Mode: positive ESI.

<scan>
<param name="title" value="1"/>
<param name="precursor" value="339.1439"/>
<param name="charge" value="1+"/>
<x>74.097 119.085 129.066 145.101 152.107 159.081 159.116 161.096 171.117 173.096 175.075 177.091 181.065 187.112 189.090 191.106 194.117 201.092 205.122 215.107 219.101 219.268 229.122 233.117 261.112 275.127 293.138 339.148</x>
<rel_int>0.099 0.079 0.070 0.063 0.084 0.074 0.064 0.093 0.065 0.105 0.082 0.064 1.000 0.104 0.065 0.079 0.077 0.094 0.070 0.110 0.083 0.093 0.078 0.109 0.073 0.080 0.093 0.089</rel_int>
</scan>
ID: Composition C17H23O7+; not identified further. tR 299 s.

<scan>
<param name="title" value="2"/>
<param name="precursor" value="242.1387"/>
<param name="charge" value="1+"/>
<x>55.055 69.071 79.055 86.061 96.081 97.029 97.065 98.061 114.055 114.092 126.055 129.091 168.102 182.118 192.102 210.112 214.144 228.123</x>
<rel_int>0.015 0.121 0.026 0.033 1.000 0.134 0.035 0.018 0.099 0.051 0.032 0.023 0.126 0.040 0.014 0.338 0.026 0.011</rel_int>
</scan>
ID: Composition C12H20NO4+; not identified further. tR 294 s.

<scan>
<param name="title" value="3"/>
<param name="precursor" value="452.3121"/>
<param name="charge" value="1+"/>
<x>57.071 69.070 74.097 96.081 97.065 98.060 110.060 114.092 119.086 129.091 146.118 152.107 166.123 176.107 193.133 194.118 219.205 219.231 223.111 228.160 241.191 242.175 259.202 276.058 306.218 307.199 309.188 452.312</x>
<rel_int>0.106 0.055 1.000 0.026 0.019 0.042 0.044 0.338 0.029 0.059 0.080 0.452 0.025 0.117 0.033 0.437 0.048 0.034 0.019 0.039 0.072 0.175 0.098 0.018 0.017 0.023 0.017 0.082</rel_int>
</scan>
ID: Ion C24H42N3O5+, likely [M+H]+ of C24H41N3O5; structure open. tR 299 s.

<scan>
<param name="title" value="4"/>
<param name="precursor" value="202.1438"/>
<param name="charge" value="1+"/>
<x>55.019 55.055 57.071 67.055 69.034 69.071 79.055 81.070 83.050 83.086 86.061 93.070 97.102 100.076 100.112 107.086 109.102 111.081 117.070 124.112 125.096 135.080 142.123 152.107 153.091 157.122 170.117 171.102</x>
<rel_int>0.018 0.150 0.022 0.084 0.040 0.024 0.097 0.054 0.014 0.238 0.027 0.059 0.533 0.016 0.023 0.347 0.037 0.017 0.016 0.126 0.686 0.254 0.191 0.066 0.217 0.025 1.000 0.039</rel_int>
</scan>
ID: Ion C10H20NO3+, likely [M+H]+ of C10H19NO3; structure open. Class: Fatty Acyls. tR 290 s.
Structure candidates for C10H19NO3 [M+H]+, most likely first: methyl 9-amino-9-oxononanoate, COC(=O)CCCCCCCC(N)=O 42% | 10-amino-10-oxodecanoic acid, NC(=O)CCCCCCCCC(=O)O 3% | 8-amino-3,6-dimethyl-8-oxooctanoic acid, CC(CCC(C)CC(=O)O)CC(N)=O 3% | none of these 52%

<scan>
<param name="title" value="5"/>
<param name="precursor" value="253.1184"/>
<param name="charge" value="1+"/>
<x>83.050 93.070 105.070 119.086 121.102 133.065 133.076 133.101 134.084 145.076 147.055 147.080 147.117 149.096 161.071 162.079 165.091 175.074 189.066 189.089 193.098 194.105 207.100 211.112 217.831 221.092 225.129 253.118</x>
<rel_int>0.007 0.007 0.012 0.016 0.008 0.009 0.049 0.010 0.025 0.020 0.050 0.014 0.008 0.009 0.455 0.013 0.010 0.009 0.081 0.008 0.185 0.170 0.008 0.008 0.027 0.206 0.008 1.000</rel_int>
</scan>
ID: Ion C12H17N2O4+, likely [M+H]+ of C12H16N2O4; structure open. tR 292 s.
Structure candidates for C12H16N2O4 [M+H]+, most likely first: methyl 3-[5-(3-methoxy-3-oxopropyl)pyrazin-2-yl]propanoate, COC(=O)CCc1cnc(CCC(=O)OC)cn1 11% | none of these 89%

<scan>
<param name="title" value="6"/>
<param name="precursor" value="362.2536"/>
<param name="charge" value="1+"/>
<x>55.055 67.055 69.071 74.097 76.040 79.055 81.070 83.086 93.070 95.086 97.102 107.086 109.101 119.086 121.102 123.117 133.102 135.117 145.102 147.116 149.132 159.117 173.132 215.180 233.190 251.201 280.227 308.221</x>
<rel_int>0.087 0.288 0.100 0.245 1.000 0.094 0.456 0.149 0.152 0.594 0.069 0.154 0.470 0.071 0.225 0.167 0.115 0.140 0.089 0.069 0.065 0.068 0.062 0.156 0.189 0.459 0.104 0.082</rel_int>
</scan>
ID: Ion C18H36NO6+, likely [M+H]+ of C18H35NO6; structure open. Class: Carboxylic acids and derivatives. tR 289 s.
Structure candidates for C18H35NO6 [M+H]+, most likely first: O=C(O)CNC(=O)CCCCCCCC(O)C(O)CCCCCCO (in silico) 16% | none of these 84%

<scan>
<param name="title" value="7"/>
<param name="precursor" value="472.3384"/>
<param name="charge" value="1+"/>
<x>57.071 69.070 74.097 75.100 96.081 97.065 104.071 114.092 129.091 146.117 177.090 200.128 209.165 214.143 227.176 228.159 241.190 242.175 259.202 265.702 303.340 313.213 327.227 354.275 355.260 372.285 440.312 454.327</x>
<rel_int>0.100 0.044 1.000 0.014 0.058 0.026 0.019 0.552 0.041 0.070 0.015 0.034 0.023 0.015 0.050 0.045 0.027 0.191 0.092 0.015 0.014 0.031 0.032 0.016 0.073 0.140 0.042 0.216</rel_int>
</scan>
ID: Ion C24H46N3O6+, likely [M+H]+ of C24H45N3O6; structure open. tR 287 s.

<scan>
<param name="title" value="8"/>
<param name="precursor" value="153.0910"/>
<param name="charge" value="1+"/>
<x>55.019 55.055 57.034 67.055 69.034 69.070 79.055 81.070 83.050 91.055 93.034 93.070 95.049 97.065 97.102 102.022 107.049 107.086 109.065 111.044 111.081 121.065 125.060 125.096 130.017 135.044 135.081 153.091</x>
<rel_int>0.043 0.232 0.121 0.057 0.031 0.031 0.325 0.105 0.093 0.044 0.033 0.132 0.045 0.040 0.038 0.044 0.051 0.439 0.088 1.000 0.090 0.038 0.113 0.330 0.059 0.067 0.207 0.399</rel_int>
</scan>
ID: Composition C9H13O2+; not identified further. Possibly formed in the source. May be an in-source fragment of scan 4. tR 290 s.

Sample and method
Source given for the study: environmental samples
Acquired on: Q Exactive
Setting: CTD cast seawater
Material: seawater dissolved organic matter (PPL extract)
Method: LC-MS/MS positive mode, Q Exactive
Project: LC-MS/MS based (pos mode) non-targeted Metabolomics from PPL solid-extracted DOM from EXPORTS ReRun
